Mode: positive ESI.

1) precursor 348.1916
strong (>30%): 95.0604 [C5H7N2+] 174.1026 [C10H12N3+] 268.1805 [C17H22N3+] 286.1910 [C17H24N3O+] 304.2014 [C17H26N3O2+]
medium (5-30%): 80.0496 [C5H6N+] 94.0651 [C6H8N+] 107.0490 [C7H7O+] 136.0614 [C4H10NO4+] 162.1025 [C9H12N3+] 186.1278 [C13H16N+] 225.0912 [C15H13O2+] 267.1014 269.1855 285.1119 302.1864 [C17H24N3O2+] 305.2054 348.1874
weak (<5%): 84.0810 107.0854 [C8H11+] 149.0836 157.1014 174.1279 [C12H16N+] 192.1385 222.1493 260.1649 [C16H22NO2+]
Annotation: Formula C18H25N3O4 ([M+H]+), rings plus double bonds: 8. No structure assigned. tR 197 s.

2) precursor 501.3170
strong (>30%): 84.0809 [C5H10N+]
medium (5-30%): 104.1068 [C5H14NO+] 109.1011 [C8H13+] 139.1117 [C9H15O+] 151.1119 [C10H15O+] 169.0972 [C8H13N2O2+] 173.1176 [C9H17O3+] 215.1028 [C9H15N2O4+] 293.2099 [C18H29O3+] 455.3121 [C24H43N2O6+] 501.3216 [C25H45N2O8+ precursor]
weak (<5%): 67.0546 81.0700 107.0855 119.0858 [C9H11+] 130.0865 151.0865 155.1072 159.1173 [C12H15+] 437.3078
Annotation: C25H45N2O8+ fits the precursor and fragments; [M+H]+ of C25H44N2O8. Structure not assigned. tR 250 s.

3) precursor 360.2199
strong (>30%): 60.0448 [C2H6NO+] 95.0856 [C7H11+] 107.0857 [C8H11+] 109.1012 [C8H13+]
medium (5-30%): 55.0547 [C4H7+] 67.0547 [C5H7+] 79.0545 [C6H7+] 81.0700 [C6H9+] 83.0493 [C5H7O+] 83.0856 [C6H11+] 93.0699 [C7H9+] 97.1011 [C7H13+] 119.0857 [C9H11+] 121.1012 [C9H13+] 123.0806 [C8H11O+] 123.1172 [C9H15+] 125.0965 [C8H13O+] 129.0701 [C10H9+] 131.0858 [C10H11+] 133.1013 [C10H13+] 145.1010 [C11H13+] 147.0801 [C10H11O+] 147.1163 [C11H15+] 159.1171 [C12H15+] 160.1328 [C8H18NO2+] 173.1182 [C9H17O3+] 173.1325 [C13H17+] 187.1491 [C14H19+] 189.0913 [C12H13O2+] 190.0943 201.1635 [C15H21+] 247.1692 [C16H23O2+] 300.2543 [C17H34NO3+] 341.2487 342.2505 343.1927 [C18H31O4S+]
Annotation: Tentative composition C18H34NO4S+. tR 260 s.

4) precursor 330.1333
strong (>30%): 133.0647 [C9H9O+] 136.0393 [C7H6NO2+] 154.0500 [C7H8NO3+]
medium (5-30%): 67.0546 [C5H7+] 81.0702 [C6H9+] 83.0855 [C6H11+] 84.0811 [C5H10N+] 93.0699 [C7H9+] 95.0856 [C7H11+] 107.0493 [C7H7O+] 108.0447 [C6H6NO+] 109.1012 [C8H13+] 114.1278 119.0856 [C9H11+] 135.1172 [C10H15+] 149.1331 159.1170 [C12H15+] 177.0912 [C11H13O2+] 192.0116 195.1382 277.2164 299.0013 312.0689
weak (<5%): 100.1118 [C6H14N+] 107.0854 [C8H11+] 125.0959 133.1013 [C10H13+] 143.0851 [C11H11+] 147.1164 [C11H15+] 149.0967 204.1829 229.2186 256.9911 271.0061 311.1971 312.2182
Annotation: Likely formula C18H19NO5 ([M+H]+, ion C18H20NO5+). tR 240 s.

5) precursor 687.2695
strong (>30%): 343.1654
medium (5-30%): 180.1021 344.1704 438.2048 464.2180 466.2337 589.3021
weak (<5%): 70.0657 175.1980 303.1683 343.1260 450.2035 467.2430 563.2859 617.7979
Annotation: Unknown. tR 193 s.

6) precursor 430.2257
strong (>30%): 118.0862 [C5H12NO2+] 160.0426 [C6H10NO2S+]
medium (5-30%): 81.0703 [C6H9+] 83.0860 [C6H11+] 84.0808 [C5H10N+] 93.0702 [C7H9+] 95.0857 [C7H11+] 99.0804 [C6H11O+] 107.0859 [C8H11+] 114.0370 [C5H8NS+] 125.0964 [C8H13O+] 133.1016 [C10H13+] 146.0270 [C5H8NO2S+] 147.1173 [C11H15+] 193.1235 226.0907 244.1012 [C11H18NO3S+] 258.1157 [C12H20NO3S+] 270.1170 [C13H20NO3S+] 291.1960 [C18H27O3+] 316.1225 [C14H22NO5S+] 412.2162 [C21H34NO5S+]
weak (<5%): 55.0549 [C4H7+] 71.0860 85.0652 [C5H9O+] 97.1013 105.0703 109.1016 [C8H13+] 119.0855 121.1017 123.0807 135.1172 145.1017 159.1176 411.2889 430.2199
Annotation: Tentative composition C21H36NO6S+. tR 249 s.

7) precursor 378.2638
strong (>30%): 378.2640 [C22H36NO4+ precursor]
medium (5-30%): 81.0700 [C6H9+] 260.2006 [C17H26NO+] 278.2113 [C17H28NO2+]
weak (<5%): 55.0546 [C4H7+] 66.9867 67.0546 [C5H7+] 71.0856 [C5H11+] 79.0544 [C6H7+] 83.0490 [C5H7O+] 83.0737 84.0810 [C5H10N+] 93.0696 [C7H9+] 94.9086 95.0489 [C6H7O+] 95.0853 [C7H11+] 97.1010 [C7H13+] 99.0801 [C6H11O+] 101.0595 [C5H9O2+] 105.0703 [C8H9+] 107.0853 [C8H11+] 109.1014 [C8H13+] 119.0850 [C9H11+] 133.1005 [C10H13+] 135.1164 [C10H15+] 145.1013 [C11H13+] 147.1165 [C11H15+] 150.9627 151.1116 [C10H15O+] 159.1172 [C12H15+] 172.9174 173.1327 [C13H17+] 197.1329 [C15H17+] 248.2376 [C17H30N+] 281.9693
Annotation: Composition C22H36NO4+; not identified further. tR 246 s.

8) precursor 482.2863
strong (>30%): 110.0713 [C5H8N3+] 156.0769 [C6H10N3O2+] 482.2870 [C24H40N3O7+ precursor]
medium (5-30%): 70.0656 [C4H8N+] 84.0809 [C5H10N+] 95.0604 [C5H7N2+] 95.0855 [C7H11+] 152.0816 [C7H10N3O+] 436.2848 464.2750 [C24H38N3O6+]
weak (<5%): 66.0693 69.0699 72.0811 [C4H10N+] 83.0605 86.0964 [C5H12N+] 93.0700 [C7H9+] 97.1011 [C7H13+] 112.0870 [C5H10N3+] 116.0707 [C5H10NO2+] 123.9971 130.0859 [C6H12NO2+] 135.0218 136.0755 180.0768 207.2241 241.2188 256.0357 418.2728 459.3384
Annotation: Level 4: C24H40N3O7+. tR 170 s.

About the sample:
Organism or sample type: Mus musculus
MS platform: Q Exactive
Preparation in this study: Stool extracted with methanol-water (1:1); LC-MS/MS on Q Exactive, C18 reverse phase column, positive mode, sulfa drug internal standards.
Latitude and longitude as deposited: 42.06 N, 87.67 W
Sleep: sleep deprivation
Strain: C57BL/6N
Treatment: MV
Extract: methanol-water (1:1)
Method: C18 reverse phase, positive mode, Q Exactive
Time: pre sleep deprivation
Material: stool
Study: ONR Primary - Stool
Accession: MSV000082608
